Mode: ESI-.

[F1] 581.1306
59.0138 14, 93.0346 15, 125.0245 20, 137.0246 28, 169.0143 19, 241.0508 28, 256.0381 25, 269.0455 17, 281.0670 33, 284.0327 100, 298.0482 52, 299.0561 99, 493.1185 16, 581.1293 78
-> The ion is C29H25O13-. Likely class: Flavonoids. CE 27.5.
Fragment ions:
- 59.0138 C2H3O2-
- 93.0346 C6H5O-
- 125.0245 C6H5O3-
- 137.0246 C7H5O3-
- 169.0143 C7H5O5-
- 241.0508 C14H9O4-
- 256.0381 C14H8O5-•
- 269.0455 C15H9O5-
- 281.0670 C13H13O7-
- 284.0327 C15H8O6-•
- 298.0482 C16H10O6-•
- 299.0561 C16H11O6-
- 581.1293 precursor

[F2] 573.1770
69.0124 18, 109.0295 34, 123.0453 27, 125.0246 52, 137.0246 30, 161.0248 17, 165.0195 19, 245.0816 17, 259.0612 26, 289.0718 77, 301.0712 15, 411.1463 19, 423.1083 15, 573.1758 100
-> Ion C32H29O10-, likely [M-H]- of C32H30O10; structure open. CE 27.5.
Fragment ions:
- 109.0295 C6H5O2-
- 123.0453 C7H7O2-
- 125.0246 C6H5O3-
- 137.0246 C7H5O3-
- 161.0248 C9H5O3-
- 165.0195 C8H5O4-
- 245.0816 C14H13O4-
- 259.0612 C14H11O5-
- 289.0718 C15H13O6-
- 301.0712 C16H13O6-
- 411.1463 C23H23O7-
- 423.1083 C23H19O8-
- 573.1758 precursor

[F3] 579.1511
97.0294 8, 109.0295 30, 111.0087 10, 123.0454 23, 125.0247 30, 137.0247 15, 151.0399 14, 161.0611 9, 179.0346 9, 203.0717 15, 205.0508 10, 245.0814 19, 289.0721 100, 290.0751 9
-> The ion is C30H27O12-. CE 27.5.
Fragment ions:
- 97.0294 C5H5O2-
- 109.0295 C6H5O2-
- 111.0087 C5H3O3-
- 123.0454 C7H7O2-
- 125.0247 C6H5O3-
- 137.0247 C7H5O3-
- 151.0399 C8H7O3-
- 161.0611 C10H9O2-
- 179.0346 C9H7O4-
- 203.0717 C12H11O3-
- 205.0508 C11H9O4-
- 245.0814 C14H13O4-
- 289.0721 C15H13O6-

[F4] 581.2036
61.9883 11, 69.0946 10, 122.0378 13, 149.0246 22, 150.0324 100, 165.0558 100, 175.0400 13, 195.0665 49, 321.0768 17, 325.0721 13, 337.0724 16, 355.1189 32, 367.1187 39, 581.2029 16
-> The ion is C31H33O11-. Likely class: 2-arylbenzofuran flavonoids. CE 27.5.
Fragment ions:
- 122.0378 C7H6O2-•
- 149.0246 C8H5O3-
- 150.0324 C8H6O3-•
- 165.0558 C9H9O3-
- 175.0400 C10H7O3-
- 195.0665 C10H11O4-
- 321.0768 C19H13O5-
- 325.0721 C18H13O6-
- 337.0724 C19H13O6-
- 355.1189 C20H19O6-
- 367.1187 C21H19O6-
- 581.2029 precursor

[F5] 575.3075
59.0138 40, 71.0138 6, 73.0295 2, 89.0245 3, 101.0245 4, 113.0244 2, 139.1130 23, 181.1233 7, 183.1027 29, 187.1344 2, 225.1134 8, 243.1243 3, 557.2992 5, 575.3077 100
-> The ion is C28H47O12-. CE 27.5.
Fragment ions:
- 59.0138 C2H3O2-
- 71.0138 C3H3O2-
- 73.0295 C3H5O2-
- 89.0245 C3H5O3-
- 101.0245 C4H5O3-
- 113.0244 C5H5O3-
- 139.1130 C9H15O-
- 181.1233 C11H17O2-
- 183.1027 C10H15O3-
- 187.1344 C10H19O3-
- 225.1134 C12H17O4-
- 243.1243 C12H19O5-
- 557.2992 C28H45O11-
- 575.3077 precursor

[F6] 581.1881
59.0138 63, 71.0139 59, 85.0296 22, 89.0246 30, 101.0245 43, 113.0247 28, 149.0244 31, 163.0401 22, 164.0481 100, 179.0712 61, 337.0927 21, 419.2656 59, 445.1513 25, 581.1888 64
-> Ion C27H33O14-, likely [M-H]- of C27H34O14; structure open. CE 27.5.
Fragment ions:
- 59.0138 C2H3O2-
- 71.0139 C3H3O2-
- 85.0296 C4H5O2-
- 89.0246 C3H5O3-
- 101.0245 C4H5O3-
- 113.0247 C5H5O3-
- 149.0244 C8H5O3-
- 163.0401 C9H7O3-
- 164.0481 C9H8O3-•
- 179.0712 C10H11O3-
- 337.0927 C16H17O8-
- 445.1513 C23H25O9-
- 581.1888 precursor

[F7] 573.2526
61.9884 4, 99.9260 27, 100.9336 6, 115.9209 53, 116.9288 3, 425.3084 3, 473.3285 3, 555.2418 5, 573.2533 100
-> Unassigned. CE 27.5.

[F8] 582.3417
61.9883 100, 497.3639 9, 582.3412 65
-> No annotation. CE 27.5.

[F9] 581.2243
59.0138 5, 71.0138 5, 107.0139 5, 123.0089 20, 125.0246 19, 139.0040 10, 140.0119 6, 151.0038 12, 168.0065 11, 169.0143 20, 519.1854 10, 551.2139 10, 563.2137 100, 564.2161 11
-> Ion C28H37O13-, likely [M-H]- of C28H38O13; structure open. CE 27.5.
Fragment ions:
- 59.0138 C2H3O2-
- 71.0138 C3H3O2-
- 125.0246 C6H5O3-
- 168.0065 C7H4O5-•
- 169.0143 C7H5O5-
- 551.2139 C27H35O12-
- 563.2137 C28H35O12-

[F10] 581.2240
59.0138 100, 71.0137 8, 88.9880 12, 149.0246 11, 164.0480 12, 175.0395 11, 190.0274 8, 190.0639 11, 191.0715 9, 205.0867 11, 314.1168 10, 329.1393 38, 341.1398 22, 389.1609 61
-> Ion C28H37O13-, likely [M-H]- of C28H38O13; structure open. CE 27.5.
Fragment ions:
- 59.0138 C2H3O2-
- 71.0137 C3H3O2-
- 88.9880 C2HO4-
- 149.0246 C8H5O3-
- 164.0480 C9H8O3-•
- 175.0395 C10H7O3-
- 190.0639 C11H10O3-•
- 191.0715 C11H11O3-
- 205.0867 C12H13O3-
- 329.1393 C19H21O5-
- 341.1398 C20H21O5-
- 389.1609 C21H25O7-

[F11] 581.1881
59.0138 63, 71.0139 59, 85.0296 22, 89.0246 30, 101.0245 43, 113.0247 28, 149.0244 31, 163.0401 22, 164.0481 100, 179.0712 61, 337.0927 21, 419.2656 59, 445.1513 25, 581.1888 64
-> Ion C27H33O14-, likely [M-H]- of C27H34O14; structure open. CE 27.5.
Fragment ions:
- 59.0138 C2H3O2-
- 71.0139 C3H3O2-
- 85.0296 C4H5O2-
- 89.0246 C3H5O3-
- 101.0245 C4H5O3-
- 113.0247 C5H5O3-
- 149.0244 C8H5O3-
- 163.0401 C9H7O3-
- 164.0481 C9H8O3-•
- 179.0712 C10H11O3-
- 337.0927 C16H17O8-
- 445.1513 C23H25O9-
- 581.1888 precursor

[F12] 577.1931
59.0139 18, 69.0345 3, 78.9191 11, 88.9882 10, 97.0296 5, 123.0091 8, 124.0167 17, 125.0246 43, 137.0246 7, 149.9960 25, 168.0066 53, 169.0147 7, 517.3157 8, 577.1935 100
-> Ion C28H33O13-, likely [M-H]- of C28H34O13; structure open. CE 27.5.
Fragment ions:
- 59.0139 C2H3O2-
- 69.0345 C4H5O-
- 88.9882 C2HO4-
- 97.0296 C5H5O2-
- 124.0167 C6H4O3-•
- 125.0246 C6H5O3-
- 137.0246 C7H5O3-
- 168.0066 C7H4O5-•
- 169.0147 C7H5O5-
- 577.1935 precursor

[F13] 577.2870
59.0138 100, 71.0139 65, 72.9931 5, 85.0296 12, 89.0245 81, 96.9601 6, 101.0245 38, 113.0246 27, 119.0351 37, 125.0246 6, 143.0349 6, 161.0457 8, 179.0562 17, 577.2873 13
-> The ion is C27H45O13-. Likely class: Prenol lipids. CE 27.5.
Fragment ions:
- 59.0138 C2H3O2-
- 71.0139 C3H3O2-
- 72.9931 C2HO3-
- 85.0296 C4H5O2-
- 89.0245 C3H5O3-
- 101.0245 C4H5O3-
- 113.0246 C5H5O3-
- 119.0351 C4H7O4-
- 125.0246 C6H5O3-
- 143.0349 C6H7O4-
- 161.0457 C6H9O5-
- 179.0562 C6H11O6-
- 577.2873 precursor

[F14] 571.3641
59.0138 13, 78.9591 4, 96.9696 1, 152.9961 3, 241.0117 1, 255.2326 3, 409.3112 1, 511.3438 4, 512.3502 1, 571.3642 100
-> The ion is C34H51O7-. Likely class: Prenol lipids. CE 27.5.
Fragment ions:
- 59.0138 C2H3O2-
- 255.2326 C16H31O2-
- 409.3112 C28H41O2-
- 511.3438 C32H47O5-
- 571.3642 precursor

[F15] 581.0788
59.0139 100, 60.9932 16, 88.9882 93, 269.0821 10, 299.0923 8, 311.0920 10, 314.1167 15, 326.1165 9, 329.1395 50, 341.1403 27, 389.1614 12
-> Formula C24H22O17 ([M-H]-), rings plus double bonds: 14. No structure assigned. CE 27.5.
Fragment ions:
- 59.0139 C2H3O2-
- 60.9932 CHO3-
- 88.9882 C2HO4-
- 269.0821 C16H13O4-
- 299.0923 C17H15O5-
- 311.0920 C18H15O5-
- 314.1167 C18H18O5-•

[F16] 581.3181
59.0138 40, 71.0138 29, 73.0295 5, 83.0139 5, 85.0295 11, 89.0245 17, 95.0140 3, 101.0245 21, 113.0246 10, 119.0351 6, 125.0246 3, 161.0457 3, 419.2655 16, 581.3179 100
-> Best ion formula, uncertain: C27H49O13-. CE 27.5.
Fragment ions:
- 59.0138 C2H3O2-
- 71.0138 C3H3O2-
- 73.0295 C3H5O2-
- 83.0139 C4H3O2-
- 85.0295 C4H5O2-
- 89.0245 C3H5O3-
- 95.0140 C5H3O2-
- 101.0245 C4H5O3-
- 113.0246 C5H5O3-
- 119.0351 C4H7O4-
- 125.0246 C6H5O3-
- 161.0457 C6H9O5-
- 419.2655 C21H39O8-
- 581.3179 precursor

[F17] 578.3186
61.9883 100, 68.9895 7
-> No annotation. CE 27.5.

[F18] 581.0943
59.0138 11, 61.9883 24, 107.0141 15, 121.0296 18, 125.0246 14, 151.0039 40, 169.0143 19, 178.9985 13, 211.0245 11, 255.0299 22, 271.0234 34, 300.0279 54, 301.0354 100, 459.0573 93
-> The ion is C28H21O14-. Likely class: Flavonoids. CE 27.5.
Fragment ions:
- 59.0138 C2H3O2-
- 121.0296 C7H5O2-
- 125.0246 C6H5O3-
- 169.0143 C7H5O5-
- 211.0245 C9H7O6-
- 300.0279 C15H8O7-•
- 301.0354 C15H9O7-
- 459.0573 C21H15O12-

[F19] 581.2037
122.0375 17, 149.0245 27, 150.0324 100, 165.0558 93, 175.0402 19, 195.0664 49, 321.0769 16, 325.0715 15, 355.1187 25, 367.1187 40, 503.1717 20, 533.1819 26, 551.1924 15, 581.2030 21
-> Ion C31H33O11-, likely [M-H]- of C31H34O11; structure open. Likely class: 2-arylbenzofuran flavonoids. CE 27.5.
Fragment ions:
- 122.0375 C7H6O2-•
- 149.0245 C8H5O3-
- 150.0324 C8H6O3-•
- 165.0558 C9H9O3-
- 175.0402 C10H7O3-
- 195.0664 C10H11O4-
- 321.0769 C19H13O5-
- 325.0715 C18H13O6-
- 355.1187 C20H19O6-
- 367.1187 C21H19O6-
- 503.1717 C29H27O8-
- 533.1819 C30H29O9-
- 551.1924 C30H31O10-
- 581.2030 precursor
Ranked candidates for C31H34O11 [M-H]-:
- 44% buddlenol A, COc1cc(C(O)C(CO)Oc2c(OC)cc(C3Oc4c(OC)cc(C=CC=O)cc4C3CO)cc2OC)ccc1O
- 56% other

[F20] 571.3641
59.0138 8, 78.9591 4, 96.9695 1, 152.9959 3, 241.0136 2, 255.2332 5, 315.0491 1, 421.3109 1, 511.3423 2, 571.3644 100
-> The ion is C34H51O7-. Likely class: Prenol lipids. CE 27.5.
Fragment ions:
- 59.0138 C2H3O2-
- 255.2332 C16H31O2-
- 421.3109 C29H41O2-
- 511.3423 C32H47O5-
- 571.3644 precursor

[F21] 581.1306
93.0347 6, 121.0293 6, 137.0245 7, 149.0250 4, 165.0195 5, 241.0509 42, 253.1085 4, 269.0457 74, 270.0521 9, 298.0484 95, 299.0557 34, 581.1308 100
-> Ion C29H25O13-, likely [M-H]- of C29H26O13; structure open. CE 27.5.
Fragment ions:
- 93.0347 C6H5O-
- 121.0293 C7H5O2-
- 137.0245 C7H5O3-
- 149.0250 C8H5O3-
- 165.0195 C8H5O4-
- 241.0509 C14H9O4-
- 253.1085 C13H17O5-
- 269.0457 C15H9O5-
- 298.0484 C16H10O6-•
- 299.0557 C16H11O6-
- 581.1308 precursor

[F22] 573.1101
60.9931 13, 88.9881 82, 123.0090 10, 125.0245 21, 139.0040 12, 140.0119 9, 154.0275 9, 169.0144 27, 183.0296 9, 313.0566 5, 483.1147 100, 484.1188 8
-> Level 4: C23H26O17 | [M-H]-. CE 27.5.
Fragment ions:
- 60.9931 CHO3-
- 88.9881 C2HO4-
- 125.0245 C6H5O3-
- 169.0144 C7H5O5-
- 183.0296 C8H7O5-
- 313.0566 C13H13O9-
- 483.1147 C21H23O13-

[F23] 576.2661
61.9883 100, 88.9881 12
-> Precursor ion composition C26H42NO13-; no structure assigned. CE 27.5.
Fragment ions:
- 88.9881 C2HO4-

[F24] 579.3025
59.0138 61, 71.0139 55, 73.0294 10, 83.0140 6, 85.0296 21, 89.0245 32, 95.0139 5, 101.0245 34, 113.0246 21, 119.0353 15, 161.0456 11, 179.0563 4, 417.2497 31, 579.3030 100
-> The ion is C27H47O13-. CE 27.5.
Fragment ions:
- 59.0138 C2H3O2-
- 71.0139 C3H3O2-
- 73.0294 C3H5O2-
- 83.0140 C4H3O2-
- 85.0296 C4H5O2-
- 89.0245 C3H5O3-
- 95.0139 C5H3O2-
- 101.0245 C4H5O3-
- 113.0246 C5H5O3-
- 119.0353 C4H7O4-
- 161.0456 C6H9O5-
- 179.0563 C6H11O6-
- 417.2497 C21H37O8-
- 579.3030 precursor

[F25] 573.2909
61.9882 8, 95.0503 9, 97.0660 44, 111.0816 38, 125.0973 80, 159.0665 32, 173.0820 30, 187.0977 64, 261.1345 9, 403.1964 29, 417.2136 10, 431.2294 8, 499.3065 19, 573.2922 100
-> The ion is C28H45O12-. Likely class: Glycerolipids. CE 27.5.
Fragment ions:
- 95.0503 C6H7O-
- 97.0660 C6H9O-
- 111.0816 C7H11O-
- 125.0973 C8H13O-
- 159.0665 C7H11O4-
- 173.0820 C8H13O4-
- 187.0977 C9H15O4-
- 261.1345 C12H21O6-
- 403.1964 C19H31O9-
- 417.2136 C20H33O9-
- 431.2294 C21H35O9-
- 573.2922 precursor

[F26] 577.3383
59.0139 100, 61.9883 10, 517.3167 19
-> The ion is C32H49O9-. CE 27.5.
Fragment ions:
- 59.0139 C2H3O2-
- 517.3167 C30H45O7-

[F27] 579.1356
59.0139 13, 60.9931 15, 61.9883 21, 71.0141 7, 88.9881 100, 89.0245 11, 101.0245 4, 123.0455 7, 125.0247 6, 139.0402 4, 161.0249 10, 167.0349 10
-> Best ion formula, uncertain: C26H27O15-. CE 27.5.
Fragment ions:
- 59.0139 C2H3O2-
- 60.9931 CHO3-
- 71.0141 C3H3O2-
- 88.9881 C2HO4-
- 89.0245 C3H5O3-
- 101.0245 C4H5O3-
- 123.0455 C7H7O2-
- 125.0247 C6H5O3-
- 139.0402 C7H7O3-
- 161.0249 C9H5O3-
- 167.0349 C8H7O4-

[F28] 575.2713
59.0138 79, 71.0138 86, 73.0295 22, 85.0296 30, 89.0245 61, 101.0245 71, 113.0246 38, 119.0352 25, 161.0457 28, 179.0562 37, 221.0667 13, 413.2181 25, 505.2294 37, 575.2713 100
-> The ion is C27H43O13-. CE 27.5.
Fragment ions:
- 59.0138 C2H3O2-
- 71.0138 C3H3O2-
- 73.0295 C3H5O2-
- 85.0296 C4H5O2-
- 89.0245 C3H5O3-
- 101.0245 C4H5O3-
- 113.0246 C5H5O3-
- 119.0352 C4H7O4-
- 161.0457 C6H9O5-
- 179.0562 C6H11O6-
- 221.0667 C8H13O7-
- 413.2181 C21H33O8-
- 505.2294 C23H37O12-
- 575.2713 precursor

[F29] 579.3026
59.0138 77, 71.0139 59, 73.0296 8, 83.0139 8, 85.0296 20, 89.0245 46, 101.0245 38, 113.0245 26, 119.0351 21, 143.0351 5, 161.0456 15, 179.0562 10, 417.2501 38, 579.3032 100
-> Ion C27H47O13-, likely [M-H]- of C27H48O13; structure open. CE 27.5.
Fragment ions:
- 59.0138 C2H3O2-
- 71.0139 C3H3O2-
- 73.0296 C3H5O2-
- 83.0139 C4H3O2-
- 85.0296 C4H5O2-
- 89.0245 C3H5O3-
- 101.0245 C4H5O3-
- 113.0245 C5H5O3-
- 119.0351 C4H7O4-
- 143.0351 C6H7O4-
- 161.0456 C6H9O5-
- 179.0562 C6H11O6-
- 417.2501 C21H37O8-
- 579.3032 precursor

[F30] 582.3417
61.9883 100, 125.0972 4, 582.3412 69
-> Not annotated. CE 27.5.

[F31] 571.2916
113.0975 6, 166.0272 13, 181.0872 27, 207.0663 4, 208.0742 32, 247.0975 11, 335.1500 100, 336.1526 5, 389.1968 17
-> Best ion formula, uncertain: C32H43O9-. CE 27.5.
Fragment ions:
- 113.0975 C7H13O-
- 166.0272 C8H6O4-•
- 181.0872 C10H13O3-
- 207.0663 C11H11O4-
- 208.0742 C11H12O4-•
- 247.0975 C14H15O4-
- 335.1500 C18H23O6-
- 389.1968 C22H29O6-

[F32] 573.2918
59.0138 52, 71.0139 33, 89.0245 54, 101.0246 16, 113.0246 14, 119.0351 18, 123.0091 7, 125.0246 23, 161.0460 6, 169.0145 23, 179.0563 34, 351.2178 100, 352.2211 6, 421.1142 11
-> The ion is C28H45O12-. CE 27.5.
Fragment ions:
- 59.0138 C2H3O2-
- 71.0139 C3H3O2-
- 89.0245 C3H5O3-
- 101.0246 C4H5O3-
- 113.0246 C5H5O3-
- 119.0351 C4H7O4-
- 125.0246 C6H5O3-
- 161.0460 C6H9O5-
- 169.0145 C7H5O5-
- 179.0563 C6H11O6-
- 351.2178 C20H31O5-

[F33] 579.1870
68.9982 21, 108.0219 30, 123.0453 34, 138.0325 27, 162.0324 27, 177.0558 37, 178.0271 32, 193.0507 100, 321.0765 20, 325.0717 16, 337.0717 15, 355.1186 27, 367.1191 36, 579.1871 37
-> Ion C31H31O11-, likely [M-H]- of C31H32O11; structure open. CE 27.5.
Fragment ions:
- 68.9982 C3HO2-
- 108.0219 C6H4O2-•
- 123.0453 C7H7O2-
- 138.0325 C7H6O3-•
- 162.0324 C9H6O3-•
- 177.0558 C10H9O3-
- 178.0271 C9H6O4-•
- 193.0507 C10H9O4-
- 321.0765 C19H13O5-
- 325.0717 C18H13O6-
- 337.0717 C19H13O6-
- 355.1186 C20H19O6-
- 367.1191 C21H19O6-
- 579.1871 precursor
Ranked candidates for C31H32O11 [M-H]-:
- 21% COc1cc(C(=O)C(CO)Oc2c(OC)cc(C3Oc4c(OC)cc(C=CC=O)cc4C3CO)cc2OC)ccc1O (in silico)
- 79% other

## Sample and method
Source given for the study: Callistemon rigidus
Mass spectrometer: Q Exactive
Data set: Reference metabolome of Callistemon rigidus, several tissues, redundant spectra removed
